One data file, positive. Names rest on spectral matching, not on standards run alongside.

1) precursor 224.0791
- abundant, >40%: 178.0725 [C7H8N5O+ (CH2O2 lost)]	224.0805 [precursor]
- less abundant, 10-40%: 135.0306 [C5H3N4O+ (C3H7NO2 lost)]	153.0448	161.0442	195.0151
- low abundance, <10%: 105.0351	107.0608 [C6H7N2+ (C2H3N3O3 lost)]	125.0028	159.9761	169.9410	179.0540	179.0805	182.9326
-> C8H10N5O3+; most likely C8H9N5O3 as [M+H]+. No structure assigned. Confidence 0.94. Observed at 88 s.
Ranked candidates for C8H9N5O3 [M+H]+: 2-[(6-oxo-1,7-dihydropurin-2-yl)amino]propanoic acid, CC(Nc1nc2nc[nH]c2c(=O)[nH]1)C(=O)O, p=0.30; N2-Carboxyethyl-guanine, O=C(O)CCNc1nc2nc[nH]c2c(=O)[nH]1, p=0.03; other, p=0.67

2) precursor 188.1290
- abundant, >40%: 86.0967 [C5H12N+ (C4H6O3 lost)]	142.1244 [C8H16NO+ (CH2O2 lost)]
- less abundant, 10-40%: 82.0657 [C5H8N+ (C4H10O3 lost)]	87.0975	128.0717 [C6H10NO2+ (C3H8O lost)]	141.0801	146.0819 [C6H12NO3+ (C3H6 lost)]	188.1270 [precursor]
- low abundance, <10%: 86.9934	113.0792	120.0247	143.1311	145.0501	155.1050
-> C9H18NO3+; most likely C9H17NO3 as [M+H]+. No structure assigned. Confidence 0.94. Observed at 39 s.

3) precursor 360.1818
- abundant, >40%: 105.0340 [C7H5O+]	163.0763 [C10H11O2+ (C10H15NO3 lost)]
- less abundant, 10-40%: 164.0804	189.0120
- low abundance, <10%: 77.0385 [C6H5+]	84.0825 [C5H10N+]	90.9463	116.0699 [C5H10NO2+]	147.9940	152.1107	169.1392	299.0788	318.0428	358.1446
-> Composition C20H26NO5+; not identified further. Confidence 0.97. Observed at 133 s.

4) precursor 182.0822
- abundant, >40%: 136.0764 [C8H10NO+ (CH2O2 lost)]	165.0556 [C9H9O3+ (NH3 lost)]
- less abundant, 10-40%: 91.0539 [C7H7+ (C2H5NO3 lost)]	119.0494 [C8H7O+ (CH5NO2 lost)]	123.0445 [C7H7O2+ (C2H5NO lost)]	147.0449 [C9H7O2+ (H2O + NH3 lost)]	182.0824 [precursor]
- low abundance, <10%: 95.0486 [C6H7O+ (C3H5NO2 lost)]	124.0479	137.0800	166.0599
-> Putatively Tyrosine (C9H11NO3, [M+H]+): NC(Cc1ccc(O)cc1)C(=O)O. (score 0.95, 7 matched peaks). Observed at 32 s.

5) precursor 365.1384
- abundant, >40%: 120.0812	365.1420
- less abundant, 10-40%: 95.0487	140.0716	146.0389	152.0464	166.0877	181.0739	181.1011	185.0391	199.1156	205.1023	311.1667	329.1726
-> Not annotated. Observed at 59 s.

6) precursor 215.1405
- abundant, >40%: 116.0710 [C5H10NO2+ (C5H9NO lost)]
- less abundant, 10-40%: 215.1416 [precursor]
- low abundance, <10%: 95.0492	117.0754	118.0866	171.1498
-> C10H19N2O3+; most likely C10H18N2O3 as [M+H]+. No structure assigned. Likely class: Carboxylic acids and derivatives. Confidence 0.98. Observed at 68 s.
Ranked candidates for C10H18N2O3 [M+H]+: Valylproline, CC(C)C(N)C(=O)N1CCCC1C(=O)O, p=0.10; other, p=0.90

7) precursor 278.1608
- abundant, >40%: 214.1453 [C11H20NO3+ (CH2O2 + H2O lost)]	260.1509 [C12H22NO5+ (H2O lost)]
- less abundant, 10-40%: 86.0967 [C5H12N+ (C7H12O6 lost)]	136.0617 [C4H10NO4+ (C8H14O2 lost)]	176.0939 [C7H14NO4+ (C5H10O2 lost)]	232.1583	242.1393 [C12H20NO4+ (2 H2O lost)]	276.1475
- low abundance, <10%: 140.1089 [C8H14NO+ (C4H10O5 lost)]	142.1252	144.1032 [C7H14NO2+ (C5H10O4 lost)]	156.1022 [C8H14NO2+ (C4H10O4 lost)]	236.1110	261.1564
-> C12H24NO6+; most likely C12H23NO6 as [M+H]+. No structure assigned. Confidence 0.94. Observed at 67 s.

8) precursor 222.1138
- abundant, >40%: 176.1081 [C11H14NO+ (CH2O2 lost)]
- less abundant, 10-40%: 177.1113
- low abundance, <10%: 91.0550	117.0566	118.0630	118.9415	119.0709 [C5H11O3+ (C7H5N lost)]	120.0803 [C8H10N+ (C4H6O3 lost)]	131.0012	143.0752	158.0967 [C11H12N+ (CH2O2 + H2O lost)]	161.0129	174.9958	193.0052
-> C12H16NO3+; most likely C12H15NO3 as [M+H]+. No structure assigned. Confidence 0.95. Observed at 127 s.
Ranked candidates for C12H15NO3 [M+H]+: 2-(2-oxopropylamino)-3-phenylpropanoic acid, CC(=O)CNC(Cc1ccccc1)C(=O)O, p=0.17; other, p=0.83

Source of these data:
Organism or sample type: Homo sapiens
Acquired on: maXis
Extract: ethanol extraction
Material: stool
Recent antibiotic use: <1 month
Clinical group: rotavirus vaccine non-responder
Dataset: CMI - UVA Fecal Metabolomics 10.11.2018
